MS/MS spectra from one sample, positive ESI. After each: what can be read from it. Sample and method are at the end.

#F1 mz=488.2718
147.0762 100 C5H11N2O3+
260.1600 78 C11H22N3O4+
229.1179 69 C10H17N2O4+
86.0969 38 C5H12N+
201.1230 37 C9H17N2O3+
130.0498 34 C5H8NO3+
102.0554 10 C4H8NO2+
342.2075 10
140.0699 9 C7H10NO2+
84.0457 9
Result: Ion C21H38N5O8+, likely [M+H]+ of C21H37N5O8; structure open. Likely class: Polypeptides. Estimated probability 0.98. RT 1.5 min.

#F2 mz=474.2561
147.0763 100 C5H11N2O3+
86.0969 79 C5H12N+
260.1600 42 C11H22N3O4+
130.0498 39 C5H8NO3+
215.1024 17 C9H15N2O4+
187.1075 10 C8H15N2O3+
201.1234 9 C9H17N2O3+
328.1862 9 C15H26N3O5+ loss of C5H10N2O3
84.0449 8 C4H6NO+
169.0971 8 C8H13N2O2+
Result: Ion C20H36N5O8+, likely [M+H]+ of C20H35N5O8; structure open. Estimated probability 0.99. RT 1.5 min.

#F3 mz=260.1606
242.1495 100 C11H20N3O3+ loss of H2O
197.1283 68 C10H17N2O2+ loss of CH5NO2
86.0969 54 C5H12N+ loss of C6H10N2O4
132.1018 49 C6H14NO2+ loss of C5H8N2O2
243.1371 48
84.0449 39 C4H6NO+ loss of C7H16N2O3
83.0608 31 C4H7N2+ loss of C7H15NO4
243.1559 14
196.1442 14 C10H18N3O+ loss of CH2O2 + H2O
129.0657 11 C5H9N2O2+ loss of C6H13NO2
Result: Ion C11H22N3O4+, likely [M+H]+ of C11H21N3O4; structure open. Likely class: Carboxylic acids and derivatives. Estimated probability 0.99. RT 0.6 min.
Ranked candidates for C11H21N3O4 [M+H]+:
  Gln-Ile, CCC(C)C(NC(=O)C(N)CCC(N)=O)C(=O)O (0.10)
  Gln-Leu, CC(C)CC(NC(=O)C(N)CCC(N)=O)C(=O)O (0.06)
  none of these (0.84)

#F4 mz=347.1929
105.0661 100 C3H9N2O2+
216.0979 84 C8H14N3O4+ loss of C6H13NO2
86.0969 37 C5H12N+
181.0606 25 C8H9N2O3+ loss of C6H18N2O3
132.1020 25 C6H14NO2+
199.0718 14 C8H11N2O4+ loss of C6H16N2O2
84.0457 12
198.0901 12 C11H10N4+•
243.1371 11
329.1881 11
Result: Ion C14H27N4O6+, likely [M+H]+ of C14H26N4O6; structure open. Estimated probability 0.98. RT 0.7 min.

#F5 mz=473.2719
243.1084 100 C9H15N4O4+
132.0767 69 C4H10N3O2+
226.0818 47 C9H12N3O4+
342.1767 39 C14H24N5O5+ loss of C6H13NO2
87.0566 34
209.0553 24 C9H9N2O4+
86.0969 15 C5H12N+
115.0503 14 C4H7N2O2+
244.1157 14 C9H16N4O4+•
84.0457 11
Result: Ion C20H37N6O7+, likely [M+H]+ of C20H36N6O7; structure open. Estimated probability 0.99. RT 1.8 min.

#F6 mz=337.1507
166.0861 100 C9H12NO2+ loss of C6H9N3O3
120.0824 87
181.0860 85 C10H13O3+ loss of C5H8N4O2
223.1075 75 C11H15N2O3+ loss of C4H6N2O2
184.1695 58
115.0505 33 C4H7N2O2+
279.1419 32
177.1019 29 C10H13N2O+ loss of C5H8N2O4
87.0567 18
127.0515 17
Result: Ion C15H21N4O5+, likely [M+H]+ of C15H20N4O5; structure open. Likely class: Polypeptides. Estimated probability 0.94. RT 1.2 min.
Ranked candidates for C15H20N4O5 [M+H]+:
  NCC(=O)NCC(=O)NCC(=O)NC(Cc1ccccc1)C(=O)O (in silico) (0.20)
  none of these (0.80)

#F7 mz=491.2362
243.1338 100 C11H19N2O4+
203.1024 88 C8H15N2O4+
231.0975 70 C9H15N2O5+
197.1284 37 C10H17N2O2+
132.1019 37 C6H14NO2+
140.0704 34 C7H10NO2+
360.1386 25
86.0969 24 C5H12N+
102.0553 22 C4H8NO2+
84.0448 22 C4H6NO+
Result: Ion C20H35N4O10+, likely [M+H]+ of C20H34N4O10; structure open. Likely class: Polypeptides. Estimated probability 0.98. RT 1.6 min.
Ranked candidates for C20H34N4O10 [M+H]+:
  CC(C)CC(NC(=O)C(CCC(=O)O)NC(=O)C(CCC(=O)O)NC(=O)C(N)C(C)O)C(=O)O (in silico) (0.09)
  CCC(C)C(NC(=O)C(CCC(=O)O)NC(=O)C(CCC(=O)O)NC(=O)C(N)C(C)O)C(=O)O (in silico) (0.03)
  none of these (0.88)

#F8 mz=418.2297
200.1027 100 C8H14N3O3+
86.0968 56 C5H12N+
89.0714 46 C3H9N2O+
183.0764 38 C8H11N2O3+
219.1338 27 C9H19N2O4+ loss of C8H13N3O3
166.0498 15 C8H8NO3+
201.0890 11 C11H11N3O+•
313.1916 10
173.0940 9
201.1079 9
Result: Ion C17H32N5O7+, likely [M+H]+ of C17H31N5O7; structure open. Likely class: Polypeptides. Estimated probability 0.99. RT 0.6 min.
Ranked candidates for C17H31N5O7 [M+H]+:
  CC(C)CC(NC(=O)C(CCC(N)=O)NC(=O)C(C)N)C(=O)NC(CO)C(=O)O (in silico) (0.07)
  CCC(C)C(NC(=O)C(CCC(N)=O)NC(=O)C(C)N)C(=O)NC(CO)C(=O)O (in silico) (0.04)
  none of these (0.89)

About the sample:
Listed for the study as a whole: Homo sapiens, environmental samples
MS platform: Orbitrap (Q-Exactive)
Study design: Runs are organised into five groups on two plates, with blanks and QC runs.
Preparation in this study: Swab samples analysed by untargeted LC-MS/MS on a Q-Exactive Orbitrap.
Material: swab
Repository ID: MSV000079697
